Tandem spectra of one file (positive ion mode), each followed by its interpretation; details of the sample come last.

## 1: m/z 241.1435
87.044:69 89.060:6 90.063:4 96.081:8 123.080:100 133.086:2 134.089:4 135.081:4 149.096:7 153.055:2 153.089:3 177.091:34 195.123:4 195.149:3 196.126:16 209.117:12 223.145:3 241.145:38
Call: Ion C13H21O4+, likely [M+H]+ of C13H20O4; structure open. (p = 0.75). tR 1.8 min.
Annotated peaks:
- 87.044 C4H7O2+
- 89.060 C4H9O2+
- 149.096 C10H13O+
- 177.091 C11H13O2+
- 209.117 C12H17O3+
- 241.145 C13H21O4+ (precursor)

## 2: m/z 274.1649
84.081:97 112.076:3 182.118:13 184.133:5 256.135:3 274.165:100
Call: Ion formula C13H24NO5+; adduct and structure open. This ion alone may not settle the call. (p = 0.96). tR 1.8 min.
Annotated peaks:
- 84.081 C5H10N+
- 182.118 C10H16NO2+
- 184.133 C10H18NO2+
- 274.165 C13H24NO5+ (precursor)

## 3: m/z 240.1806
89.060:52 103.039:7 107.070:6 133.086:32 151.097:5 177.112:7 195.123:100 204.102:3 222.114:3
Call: Ion C10H26NO5+, likely [M+NH4]+ of C10H22O5; structure open. Likely class: Organooxygen compounds. (p = 0.94). tR 1.9 min.
Annotated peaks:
- 89.060 C4H9O2+
- 103.039 C4H7O3+
- 107.070 C4H11O3+
- 151.097 C6H15O4+
- 177.112 C8H17O4+
- 195.123 C8H19O5+
Possible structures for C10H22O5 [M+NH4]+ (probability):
- 3,6,9,12-Tetraoxatetradecan-1-ol, CCOCCOCCOCCOCCO, p=43%
- other, p=57%

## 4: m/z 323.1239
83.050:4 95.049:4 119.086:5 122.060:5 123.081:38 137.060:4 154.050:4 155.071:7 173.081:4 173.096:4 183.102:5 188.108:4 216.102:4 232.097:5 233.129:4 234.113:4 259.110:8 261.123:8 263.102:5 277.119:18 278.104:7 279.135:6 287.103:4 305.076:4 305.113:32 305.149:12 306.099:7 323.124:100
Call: Best ion formula, uncertain: C15H19N2O6+. (p = 0.87). tR 1.9 min.
Annotated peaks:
- 83.050 C5H7O+
- 95.049 C6H7O+
- 119.086 C9H11+
- 122.060 C7H8NO+
- 137.060 C8H9O2+
- 154.050 C7H8NO3+
- 155.071 C8H11O3+
- 173.081 C8H13O4+
- 173.096 C12H13O+
- 183.102 C10H15O3+
- 188.108 C12H14NO+
- 216.102 C13H14NO2+
- 232.097 C13H14NO3+
- 234.113 C13H16NO3+
- 261.123 C14H17N2O3+
- 263.102 C13H15N2O4+
- 277.119 C14H17N2O4+
- 287.103 C15H15N2O4+
- 305.113 C15H17N2O5+
- 323.124 C15H19N2O6+ (precursor)

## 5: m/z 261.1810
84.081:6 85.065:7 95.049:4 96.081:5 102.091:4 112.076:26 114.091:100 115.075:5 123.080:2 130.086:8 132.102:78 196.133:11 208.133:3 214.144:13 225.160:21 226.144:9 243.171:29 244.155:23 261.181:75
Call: Ion C12H25N2O4+, likely [M+H]+ of C12H24N2O4; structure open. (p = 0.96). tR 1.9 min.
Annotated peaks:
- 84.081 C5H10N+
- 85.065 C5H9O+
- 96.081 C6H10N+
- 112.076 C6H10NO+
- 114.091 C6H12NO+
- 115.075 C6H11O2+
- 130.086 C6H12NO2+
- 132.102 C6H14NO2+
- 196.133 C11H18NO2+
- 214.144 C11H20NO3+
- 225.160 C12H21N2O2+
- 226.144 C12H20NO3+
- 243.171 C12H23N2O3+
- 244.155 C12H22NO4+
- 261.181 C12H25N2O4+ (precursor)

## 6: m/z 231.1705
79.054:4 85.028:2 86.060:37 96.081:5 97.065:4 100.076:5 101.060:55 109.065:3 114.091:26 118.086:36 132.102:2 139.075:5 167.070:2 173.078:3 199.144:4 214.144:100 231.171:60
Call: Ion C11H23N2O3+, likely [M+H]+ of C11H22N2O3; structure open. (p = 0.99). tR 1.9 min.
Annotated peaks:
- 86.060 C4H8NO+
- 96.081 C6H10N+
- 97.065 C6H9O+
- 100.076 C5H10NO+
- 101.060 C5H9O2+
- 114.091 C6H12NO+
- 118.086 C5H12NO2+
- 139.075 C8H11O2+
- 199.144 C10H19N2O2+
- 214.144 C11H20NO3+
- 231.171 C11H23N2O3+ (precursor)
Possible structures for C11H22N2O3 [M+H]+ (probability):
- methyl 4-(6-aminohexanoylamino)butanoate, COC(=O)CCCNC(=O)CCCCCN, p=10%
- 4-(7-aminoheptanoylamino)butanoic acid, NCCCCCCC(=O)NCCCC(=O)O, p=4%
- 2-(6-aminohexanoylamino)-3-methylbutanoic acid, CC(C)C(NC(=O)CCCCCN)C(=O)O, p=3%
- other, p=83%

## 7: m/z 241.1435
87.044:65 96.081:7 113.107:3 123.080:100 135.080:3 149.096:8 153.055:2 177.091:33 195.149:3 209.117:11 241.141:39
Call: Ion C13H21O4+, likely [M+H]+ of C13H20O4; structure open. (p = 0.75). tR 1.9 min.
Annotated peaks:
- 87.044 C4H7O2+
- 149.096 C10H13O+
- 177.091 C11H13O2+
- 209.117 C12H17O3+
- 241.141 C13H21O4+ (precursor)

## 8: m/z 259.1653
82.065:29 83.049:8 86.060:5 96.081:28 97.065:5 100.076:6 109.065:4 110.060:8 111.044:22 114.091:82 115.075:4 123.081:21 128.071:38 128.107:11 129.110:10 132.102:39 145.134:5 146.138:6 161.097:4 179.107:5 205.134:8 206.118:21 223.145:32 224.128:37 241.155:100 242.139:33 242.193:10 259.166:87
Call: Ion C12H23N2O4+, likely [M+H]+ of C12H22N2O4; structure open. (p = 0.72). tR 1.9 min.
Annotated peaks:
- 82.065 C5H8N+
- 83.049 C5H7O+
- 86.060 C4H8NO+
- 96.081 C6H10N+
- 97.065 C6H9O+
- 100.076 C5H10NO+
- 109.065 C7H9O+
- 110.060 C6H8NO+
- 111.044 C6H7O2+
- 114.091 C6H12NO+
- 115.075 C6H11O2+
- 128.071 C6H10NO2+
- 128.107 C7H14NO+
- 132.102 C6H14NO2+
- 145.134 C7H17N2O+
- 161.097 C11H13O+
- 179.107 C11H15O2+
- 205.134 C12H17N2O+
- 206.118 C12H16NO2+
- 223.145 C12H19N2O2+
- 224.128 C12H18NO3+
- 241.155 C12H21N2O3+
- 242.139 C12H20NO4+
- 259.166 C12H23N2O4+ (precursor)

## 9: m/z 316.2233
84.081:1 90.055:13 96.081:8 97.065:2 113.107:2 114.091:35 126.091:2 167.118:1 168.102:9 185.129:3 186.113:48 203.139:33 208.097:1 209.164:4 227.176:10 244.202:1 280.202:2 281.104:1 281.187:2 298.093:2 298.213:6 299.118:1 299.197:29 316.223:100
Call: Ion C15H30N3O4+, likely [M+H]+ of C15H29N3O4; structure open. (p = 0.97). tR 1.9 min.
Annotated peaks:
- 90.055 C3H8NO2+
- 96.081 C6H10N+
- 113.107 C6H13N2+
- 114.091 C6H12NO+
- 126.091 C7H12NO+
- 168.102 C9H14NO2+
- 185.129 C9H17N2O2+
- 186.113 C9H16NO3+
- 203.139 C9H19N2O3+
- 209.164 C12H21N2O+
- 227.176 C12H23N2O2+
- 280.202 C15H26N3O2+
- 298.213 C15H28N3O3+
- 299.197 C15H27N2O4+
- 316.223 C15H30N3O4+ (precursor)
Possible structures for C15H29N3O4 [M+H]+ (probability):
- NCCCCCC(=O)NCCCCCC(=O)NCCC(=O)O (in silico), p=21%
- other, p=79%

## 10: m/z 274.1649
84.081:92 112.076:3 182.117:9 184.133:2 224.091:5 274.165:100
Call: Ion formula C13H24NO5+; adduct and structure open. This ion alone may not settle the call. (p = 0.90). tR 1.9 min.
Annotated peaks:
- 84.081 C5H10N+
- 182.117 C10H16NO2+
- 274.165 C13H24NO5+ (precursor)

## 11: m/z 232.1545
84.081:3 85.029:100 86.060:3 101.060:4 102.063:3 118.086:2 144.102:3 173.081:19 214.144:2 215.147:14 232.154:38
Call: Level 3: CAR 4:0 | C11H21NO4 | [M+H]+. tR 1.9 min.
Annotated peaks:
- 85.029 C4H5O2+
- 101.060 C5H9O2+
- 173.081 C8H13O4+
- 232.154 C11H22NO4+ (precursor)

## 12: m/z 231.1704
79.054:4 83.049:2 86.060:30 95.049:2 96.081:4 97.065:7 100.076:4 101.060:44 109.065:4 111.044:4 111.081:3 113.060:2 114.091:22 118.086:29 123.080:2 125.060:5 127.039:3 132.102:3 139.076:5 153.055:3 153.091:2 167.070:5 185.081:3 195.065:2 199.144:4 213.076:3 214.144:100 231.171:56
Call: Ion C11H23N2O3+, likely [M+H]+ of C11H22N2O3; structure open. Likely class: Carboxylic acids and derivatives. (p = 0.97). tR 2.0 min.
Annotated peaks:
- 79.054 C6H7+
- 86.060 C4H8NO+
- 96.081 C6H10N+
- 97.065 C6H9O+
- 100.076 C5H10NO+
- 101.060 C5H9O2+
- 111.044 C6H7O2+
- 114.091 C6H12NO+
- 118.086 C5H12NO2+
- 125.060 C7H9O2+
- 139.076 C8H11O2+
- 199.144 C10H19N2O2+
- 214.144 C11H20NO3+
- 231.171 C11H23N2O3+ (precursor)
Possible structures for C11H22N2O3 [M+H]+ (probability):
- methyl 4-(6-aminohexanoylamino)butanoate, COC(=O)CCCNC(=O)CCCCCN, p=10%
- 4-(7-aminoheptanoylamino)butanoic acid, NCCCCCCC(=O)NCCCC(=O)O, p=4%
- 2-(6-aminohexanoylamino)-3-methylbutanoic acid, CC(C)C(NC(=O)CCCCCN)C(=O)O, p=3%
- other, p=83%

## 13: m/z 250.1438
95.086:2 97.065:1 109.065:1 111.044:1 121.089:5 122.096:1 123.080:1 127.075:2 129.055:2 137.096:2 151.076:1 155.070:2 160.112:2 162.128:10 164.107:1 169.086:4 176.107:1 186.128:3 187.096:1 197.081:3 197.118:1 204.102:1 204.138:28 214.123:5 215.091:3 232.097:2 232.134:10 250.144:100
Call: Ion formula C14H20NO3+; adduct and structure open. (p = 1.00). tR 2.0 min.
Annotated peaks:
- 95.086 C7H11+
- 109.065 C7H9O+
- 122.096 C8H12N+
- 127.075 C7H11O2+
- 129.055 C6H9O3+
- 151.076 C9H11O2+
- 155.070 C8H11O3+
- 160.112 C11H14N+
- 162.128 C11H16N+
- 164.107 C10H14NO+
- 169.086 C9H13O3+
- 176.107 C11H14NO+
- 186.128 C13H16N+
- 197.118 C11H17O3+
- 204.102 C12H14NO2+
- 204.138 C13H18NO+
- 214.123 C14H16NO+
- 232.134 C14H18NO2+
- 250.144 C14H20NO3+ (precursor)

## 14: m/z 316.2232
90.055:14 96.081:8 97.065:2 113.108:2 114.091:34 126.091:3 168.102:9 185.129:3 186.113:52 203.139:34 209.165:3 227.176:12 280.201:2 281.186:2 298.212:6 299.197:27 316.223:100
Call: Ion C15H30N3O4+, likely [M+H]+ of C15H29N3O4; structure open. (p = 0.97). tR 2.0 min.
Annotated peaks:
- 90.055 C3H8NO2+
- 96.081 C6H10N+
- 114.091 C6H12NO+
- 126.091 C7H12NO+
- 168.102 C9H14NO2+
- 185.129 C9H17N2O2+
- 186.113 C9H16NO3+
- 203.139 C9H19N2O3+
- 209.165 C12H21N2O+
- 227.176 C12H23N2O2+
- 281.186 C15H25N2O3+
- 298.212 C15H28N3O3+
- 299.197 C15H27N2O4+
- 316.223 C15H30N3O4+ (precursor)
Possible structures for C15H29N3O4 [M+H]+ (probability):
- NCCCCCC(=O)NCCCCCC(=O)NCCC(=O)O (in silico), p=21%
- other, p=79%

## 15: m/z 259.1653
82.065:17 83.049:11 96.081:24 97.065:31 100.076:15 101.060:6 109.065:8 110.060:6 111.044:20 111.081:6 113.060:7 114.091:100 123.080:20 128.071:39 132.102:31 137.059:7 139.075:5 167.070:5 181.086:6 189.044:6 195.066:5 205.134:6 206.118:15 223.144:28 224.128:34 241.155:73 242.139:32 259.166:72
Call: Ion formula C12H23N2O4+; adduct and structure open. (p = 0.99). tR 2.0 min.
Annotated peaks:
- 82.065 C5H8N+
- 83.049 C5H7O+
- 96.081 C6H10N+
- 97.065 C6H9O+
- 100.076 C5H10NO+
- 101.060 C5H9O2+
- 109.065 C7H9O+
- 110.060 C6H8NO+
- 111.044 C6H7O2+
- 111.081 C7H11O+
- 113.060 C6H9O2+
- 114.091 C6H12NO+
- 128.071 C6H10NO2+
- 132.102 C6H14NO2+
- 137.059 C8H9O2+
- 139.075 C8H11O2+
- 167.070 C9H11O3+
- 181.086 C10H13O3+
- 205.134 C12H17N2O+
- 206.118 C12H16NO2+
- 223.144 C12H19N2O2+
- 224.128 C12H18NO3+
- 241.155 C12H21N2O3+
- 242.139 C12H20NO4+
- 259.166 C12H23N2O4+ (precursor)

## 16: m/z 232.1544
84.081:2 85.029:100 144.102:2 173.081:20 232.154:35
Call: acylcarnitine; CAR 4:0; C11H21NO4; [M+H]+. tR 2.0 min.
Annotated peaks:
- 85.029 C4H5O2+
- 173.081 C8H13O4+
- 232.154 C11H22NO4+ (precursor)

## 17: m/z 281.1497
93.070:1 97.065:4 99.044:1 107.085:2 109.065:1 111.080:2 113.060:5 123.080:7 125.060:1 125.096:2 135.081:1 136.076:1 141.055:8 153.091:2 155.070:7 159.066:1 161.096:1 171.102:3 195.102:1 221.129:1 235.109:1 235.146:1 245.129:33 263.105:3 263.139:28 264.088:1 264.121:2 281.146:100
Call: Unassigned. tR 2.0 min.

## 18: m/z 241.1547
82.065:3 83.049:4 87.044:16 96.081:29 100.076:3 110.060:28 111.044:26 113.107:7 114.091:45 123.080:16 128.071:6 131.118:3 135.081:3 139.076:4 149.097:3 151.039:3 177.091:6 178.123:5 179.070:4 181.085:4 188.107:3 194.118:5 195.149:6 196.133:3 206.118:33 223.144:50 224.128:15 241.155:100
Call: Ion formula C12H21N2O3+; adduct and structure open. (p = 1.00). tR 2.1 min.
Annotated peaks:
- 82.065 C5H8N+
- 83.049 C5H7O+
- 87.044 C4H7O2+
- 96.081 C6H10N+
- 100.076 C5H10NO+
- 110.060 C6H8NO+
- 111.044 C6H7O2+
- 113.107 C6H13N2+
- 114.091 C6H12NO+
- 128.071 C6H10NO2+
- 131.118 C6H15N2O+
- 135.081 C9H11O+
- 139.076 C8H11O2+
- 149.097 C10H13O+
- 177.091 C11H13O2+
- 178.123 C11H16NO+
- 181.085 C10H13O3+
- 188.107 C12H14NO+
- 194.118 C11H16NO2+
- 195.149 C11H19N2O+
- 196.133 C11H18NO2+
- 206.118 C12H16NO2+
- 223.144 C12H19N2O2+
- 224.128 C12H18NO3+
- 241.155 C12H21N2O3+ (precursor)

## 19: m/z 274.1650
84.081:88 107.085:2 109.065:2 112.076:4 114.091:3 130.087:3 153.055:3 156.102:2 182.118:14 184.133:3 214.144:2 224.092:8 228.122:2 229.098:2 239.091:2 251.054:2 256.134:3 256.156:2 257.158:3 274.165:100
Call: Level 4: C13H23NO5 | [M+H]+. tR 2.1 min.
Annotated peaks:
- 84.081 C5H10N+
- 112.076 C6H10NO+
- 182.118 C10H16NO2+
- 274.165 C13H24NO5+ (precursor)

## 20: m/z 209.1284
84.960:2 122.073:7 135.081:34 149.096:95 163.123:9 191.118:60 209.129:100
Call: Ion formula C11H17N2O2+; adduct and structure open. (p = 0.97). tR 2.1 min.
Annotated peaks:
- 135.081 C9H11O+
- 149.096 C10H13O+
- 163.123 C10H15N2+
- 191.118 C11H15N2O+
- 209.129 C11H17N2O2+ (precursor)

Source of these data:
Source given for the study: environmental samples
Mass spectrometer: Q Exactive
Study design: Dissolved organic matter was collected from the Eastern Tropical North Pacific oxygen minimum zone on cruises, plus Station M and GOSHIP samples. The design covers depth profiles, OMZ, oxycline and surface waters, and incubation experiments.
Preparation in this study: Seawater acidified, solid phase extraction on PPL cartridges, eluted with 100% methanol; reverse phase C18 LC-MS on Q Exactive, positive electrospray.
Extract: solid phase extraction (PPL), methanol
Method: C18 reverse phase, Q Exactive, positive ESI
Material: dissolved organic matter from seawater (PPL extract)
Title: Lab ETNP 2017 and 2018
